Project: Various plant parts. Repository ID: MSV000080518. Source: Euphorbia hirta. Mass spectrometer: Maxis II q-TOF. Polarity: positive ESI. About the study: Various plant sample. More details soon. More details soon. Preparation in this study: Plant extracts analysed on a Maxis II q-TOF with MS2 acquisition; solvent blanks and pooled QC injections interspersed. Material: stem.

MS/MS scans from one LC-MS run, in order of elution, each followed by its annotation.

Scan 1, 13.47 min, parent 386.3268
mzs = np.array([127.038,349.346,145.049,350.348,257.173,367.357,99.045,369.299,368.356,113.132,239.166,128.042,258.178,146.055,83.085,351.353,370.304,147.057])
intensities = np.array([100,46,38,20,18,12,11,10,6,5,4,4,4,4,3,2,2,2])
ion = ["C6H7O3+","","C6H9O4+","","C14H25O4+","","C5H7O2+","C22H41O4+ (loss of NH3)","","C8H17+","","","","","","","",""]
Annotation: Likely formula C22H40O4 ([M+NH4]+, ion C22H44NO4+). Likely class: Fatty Acyls.

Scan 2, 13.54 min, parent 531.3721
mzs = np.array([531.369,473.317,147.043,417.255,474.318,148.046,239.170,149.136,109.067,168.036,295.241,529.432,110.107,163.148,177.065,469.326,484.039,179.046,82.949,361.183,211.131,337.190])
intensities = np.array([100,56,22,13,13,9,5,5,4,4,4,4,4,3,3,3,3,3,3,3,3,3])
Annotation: Unknown.

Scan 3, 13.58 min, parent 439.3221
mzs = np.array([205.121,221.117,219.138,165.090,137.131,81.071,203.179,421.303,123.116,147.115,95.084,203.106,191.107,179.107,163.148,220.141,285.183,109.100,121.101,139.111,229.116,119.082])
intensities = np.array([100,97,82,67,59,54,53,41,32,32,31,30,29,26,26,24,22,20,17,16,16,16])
ion = ["C13H17O2+","C13H17O3+","C14H19O2+","C10H13O2+","C10H17+","C6H9+","C15H23+","","C9H15+","","","C13H15O2+","C12H15O2+","C11H15O2+","C12H19+","","C19H25O2+","C8H13+","C9H13+","C9H15O+","",""]
Annotation: Composition C29H43O3+; not identified further. Likely class: Prenol lipids.

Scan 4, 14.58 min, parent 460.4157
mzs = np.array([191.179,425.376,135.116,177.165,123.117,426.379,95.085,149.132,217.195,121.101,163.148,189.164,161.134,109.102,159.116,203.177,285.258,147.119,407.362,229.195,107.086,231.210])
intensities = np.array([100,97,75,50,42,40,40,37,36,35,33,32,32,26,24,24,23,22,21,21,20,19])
ion = ["C14H23+","C30H49O+ (loss of H2O + NH3)","C10H15+","","C9H15+","","C7H11+","","C16H25+","C9H13+","C12H19+","C14H21+","","C8H13+","C12H15+","C15H23+","C21H33+","","","C17H25+","C8H11+","C17H27+"]
Annotation: Likely formula C30H50O2 ([M+NH4]+, ion C30H54NO2+). Likely class: Prenol lipids.
Chance of each structure for C30H50O2 [M+NH4]+: diepoxysqualene, CC(=CCCC=C(C)CCC=C(C)CCC1OC1(C)C)CCC=C(C)CCC1OC1(C)C 10%; CC(=CCCC=C(C)CCC1OC1(C)C)CCC=C(C)CCC=C(C)CCC1OC1(C)C 4%; Lup-20(29)-ene-2alpha,3beta-diol, C=C(C)C1CCC2(C)CCC3(C)C(CCC4C5(C)CC(O)C(O)C(C)(C)C5CCC43C)C12 3%; something else 83%

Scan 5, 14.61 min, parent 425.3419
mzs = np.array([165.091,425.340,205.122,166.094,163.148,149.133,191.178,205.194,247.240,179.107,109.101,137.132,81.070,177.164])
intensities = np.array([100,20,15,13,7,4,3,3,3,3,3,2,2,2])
ion = ["C10H13O2+","precursor","C13H17O2+","","C12H19+","","","","","","","","",""]
Annotation: Composition C29H45O2+; not identified further. Likely class: Prenol lipids.

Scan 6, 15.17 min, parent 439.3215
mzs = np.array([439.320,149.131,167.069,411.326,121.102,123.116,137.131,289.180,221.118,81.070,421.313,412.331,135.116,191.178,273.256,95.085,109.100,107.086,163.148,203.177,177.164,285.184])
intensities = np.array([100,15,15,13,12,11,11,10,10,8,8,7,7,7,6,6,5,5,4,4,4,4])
ion = ["precursor","","C9H11O3+","C28H43O2+ (loss of CO)","C9H13+","C9H15+","C10H17+","C18H25O3+","C13H17O3+","C6H9+","","","C10H15+","C14H23+","C20H33+","C7H11+","C8H13+","C8H11+","C12H19+","","C13H21+","C19H25O2+"]
Annotation: Composition C29H43O3+; not identified further.

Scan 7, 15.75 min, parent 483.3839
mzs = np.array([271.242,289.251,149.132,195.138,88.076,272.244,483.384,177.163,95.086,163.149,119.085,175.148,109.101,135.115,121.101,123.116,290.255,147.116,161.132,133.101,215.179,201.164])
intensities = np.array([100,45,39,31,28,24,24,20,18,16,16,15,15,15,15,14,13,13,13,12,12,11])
ion = ["C20H31+","C20H33O+","","C12H19O2+","","","precursor","C13H21+","C7H11+","","C9H11+","C13H19+","C8H13+","C10H15+","C9H13+","C9H15+","","C11H15+","C12H17+","C10H13+","C16H23+","C15H21+"]
Annotation: Composition C32H51O3+; not identified further.

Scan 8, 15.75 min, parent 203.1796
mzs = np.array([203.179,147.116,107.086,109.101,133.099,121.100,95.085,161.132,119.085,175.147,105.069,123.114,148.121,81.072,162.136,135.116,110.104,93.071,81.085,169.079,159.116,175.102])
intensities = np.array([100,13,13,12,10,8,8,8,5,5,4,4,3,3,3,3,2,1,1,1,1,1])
ion = ["precursor","C11H15+ (loss of C4H8)","C8H11+ (loss of C7H12)","C8H13+ (loss of C7H10)","","C9H13+ (loss of C6H10)","C7H11+","C12H17+ (loss of C3H6)","C9H11+ (loss of C6H12)","C13H19+ (loss of C2H4)","C8H9+ (loss of C7H14)","","","","","C10H15+ (loss of C5H8)","","C7H9+","","","C12H15+ (loss of C3H8)",""]
Annotation: Composition C15H23+; not identified further.

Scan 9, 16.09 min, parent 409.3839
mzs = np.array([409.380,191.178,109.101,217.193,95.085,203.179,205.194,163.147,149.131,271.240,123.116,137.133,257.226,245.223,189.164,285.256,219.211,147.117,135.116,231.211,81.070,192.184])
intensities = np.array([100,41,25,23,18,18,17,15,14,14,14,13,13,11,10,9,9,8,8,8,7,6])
ion = ["precursor","C14H23+","C8H13+","C16H25+","C7H11+","C15H23+","C15H25+","C12H19+","","C20H31+","C9H15+","C10H17+","C19H29+","","C14H21+","C21H33+","C16H27+","C11H15+","C10H15+","C17H27+","C6H9+",""]
Annotation: Composition C30H49+; not identified further.

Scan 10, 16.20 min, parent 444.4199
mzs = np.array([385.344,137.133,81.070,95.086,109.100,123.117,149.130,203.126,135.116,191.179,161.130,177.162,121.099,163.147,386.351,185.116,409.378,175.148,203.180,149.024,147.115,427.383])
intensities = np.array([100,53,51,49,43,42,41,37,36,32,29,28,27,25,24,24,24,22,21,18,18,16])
ion = ["C27H45O+ (loss of C3H9N)","C10H17+","C6H9+","C7H11+","C8H13+","C9H15+","","","C10H15+","C14H23+","","C13H21+","","C12H19+","C27H46O+•","","","C13H19+","C15H23+","","",""]
Annotation: Composition C30H54NO+; not identified further.

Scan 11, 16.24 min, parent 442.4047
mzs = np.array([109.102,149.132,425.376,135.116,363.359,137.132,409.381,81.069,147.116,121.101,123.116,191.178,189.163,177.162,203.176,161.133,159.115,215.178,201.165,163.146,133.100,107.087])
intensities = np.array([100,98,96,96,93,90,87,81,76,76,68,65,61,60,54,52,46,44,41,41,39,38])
ion = ["C8H13+","","C30H49O+ (loss of NH3)","C10H15+","C25H47O+ (loss of C5H5N)","C10H17+","","C6H9+","C11H15+","C9H13+","C9H15+","C14H23+","C14H21+","C13H21+","","C12H17+","C12H15+","C16H23+","C15H21+","","C10H13+",""]
Annotation: Ion formula probably C30H52NO+. Likely class: Prenol lipids.

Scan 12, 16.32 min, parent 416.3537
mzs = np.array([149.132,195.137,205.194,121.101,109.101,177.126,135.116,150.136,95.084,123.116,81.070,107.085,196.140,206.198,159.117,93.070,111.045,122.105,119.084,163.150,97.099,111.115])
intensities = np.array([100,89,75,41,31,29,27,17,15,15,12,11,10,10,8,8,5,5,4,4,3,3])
ion = ["","C12H19O2+","C15H25+","C9H13+","C8H13+","C12H17O+","C10H15+","","C7H11+","C9H15+","C6H9+","C8H11+","","","C12H15+","C7H9+","C6H7O2+","","C9H11+","","",""]
Annotation: Likely formula C27H42O2 ([M+NH4]+, ion C27H46NO2+).

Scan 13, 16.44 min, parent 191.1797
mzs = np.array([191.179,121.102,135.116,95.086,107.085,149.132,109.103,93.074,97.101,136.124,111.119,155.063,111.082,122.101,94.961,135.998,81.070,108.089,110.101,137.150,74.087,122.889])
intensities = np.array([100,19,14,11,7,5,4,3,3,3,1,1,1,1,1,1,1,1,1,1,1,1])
ion = ["precursor","C9H13+ (loss of C5H10)","C10H15+ (loss of C4H8)","C7H11+ (loss of C7H12)","C8H11+ (loss of C6H12)","","","","C7H13+ (loss of C7H10)","","","","","","","","","","","","",""]
Annotation: Composition C14H23+; not identified further. May be an in-source fragment.

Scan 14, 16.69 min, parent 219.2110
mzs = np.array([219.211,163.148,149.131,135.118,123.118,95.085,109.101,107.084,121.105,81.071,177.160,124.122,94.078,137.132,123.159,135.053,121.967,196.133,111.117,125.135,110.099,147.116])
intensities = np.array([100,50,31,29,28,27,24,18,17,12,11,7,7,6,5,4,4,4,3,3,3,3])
ion = ["precursor","C12H19+ (loss of C4H8)","","C10H15+ (loss of C6H12)","C9H15+ (loss of C7H12)","C7H11+","C8H13+","","","C6H9+","","","","C10H17+ (loss of C6H10)","","","","","C8H15+","","","C11H15+ (loss of C5H12)"]
Annotation: Composition C16H27+; not identified further.

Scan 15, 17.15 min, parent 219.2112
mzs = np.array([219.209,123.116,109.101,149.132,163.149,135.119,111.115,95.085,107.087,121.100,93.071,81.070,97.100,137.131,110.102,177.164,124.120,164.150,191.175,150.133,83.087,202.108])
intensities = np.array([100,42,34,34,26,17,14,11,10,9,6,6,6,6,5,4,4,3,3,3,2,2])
ion = ["precursor","C9H15+ (loss of C7H12)","C8H13+","","C12H19+ (loss of C4H8)","","C8H15+","C7H11+","","C9H13+ (loss of C7H14)","","C6H9+","C7H13+","C10H17+ (loss of C6H10)","","C13H21+ (loss of C3H6)","","","","","",""]
Annotation: Composition C16H27+; not identified further.

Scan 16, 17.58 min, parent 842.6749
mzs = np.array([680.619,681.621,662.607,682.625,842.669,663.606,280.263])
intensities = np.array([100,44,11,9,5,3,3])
ion = ["C42H82NO5+","","C42H80NO4+","","precursor","",""]
Annotation: Composition C48H92NO10+; not identified further.

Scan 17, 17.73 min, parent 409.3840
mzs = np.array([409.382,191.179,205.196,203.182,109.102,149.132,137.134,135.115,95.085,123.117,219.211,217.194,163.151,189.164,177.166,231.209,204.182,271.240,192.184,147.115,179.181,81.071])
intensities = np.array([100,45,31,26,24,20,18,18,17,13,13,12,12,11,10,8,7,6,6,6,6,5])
ion = ["precursor","C14H23+","C15H25+","","C8H13+","","","","C7H11+","C9H15+","C16H27+","C16H25+","","C14H21+","","C17H27+","","C20H31+","","","","C6H9+"]
Annotation: Composition C30H49+; not identified further.

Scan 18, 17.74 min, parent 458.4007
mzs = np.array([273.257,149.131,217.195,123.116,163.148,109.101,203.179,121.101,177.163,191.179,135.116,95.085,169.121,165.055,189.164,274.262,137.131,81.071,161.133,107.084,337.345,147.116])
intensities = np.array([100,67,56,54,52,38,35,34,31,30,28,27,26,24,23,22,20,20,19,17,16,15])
ion = ["C20H33+","","C16H25+","C9H15+","C12H19+","C8H13+","C15H23+","C9H13+","C13H21+","C14H23+","C10H15+","C7H11+","C10H17O2+","","C14H21+","","","C6H9+","C12H17+","C8H11+","C23H45O+","C11H15+"]
Annotation: Likely formula C30H48O2 ([M+NH4]+, ion C30H52NO2+). Likely class: Prenol lipids.

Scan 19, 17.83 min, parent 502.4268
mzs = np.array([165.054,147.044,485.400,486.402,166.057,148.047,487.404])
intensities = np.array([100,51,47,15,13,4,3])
ion = ["C9H9O3+","C9H7O2+","C32H53O3+ (loss of NH3)","","","",""]
Annotation: Composition C32H56NO3+; not identified further.

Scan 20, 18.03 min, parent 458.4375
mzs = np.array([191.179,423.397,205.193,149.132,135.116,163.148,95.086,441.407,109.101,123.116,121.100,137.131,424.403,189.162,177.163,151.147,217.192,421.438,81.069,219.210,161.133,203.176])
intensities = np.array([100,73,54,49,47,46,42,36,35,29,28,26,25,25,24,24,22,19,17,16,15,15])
ion = ["C14H23+","C31H51+ (loss of H2O + NH3)","C15H25+","","C10H15+","C12H19+","C7H11+","C31H53O+ (loss of NH3)","C8H13+","C9H15+","C9H13+","","","C14H21+","C13H21+","C11H19+","","","C6H9+","C16H27+","C12H17+",""]
Annotation: Composition C31H56NO+; not identified further.
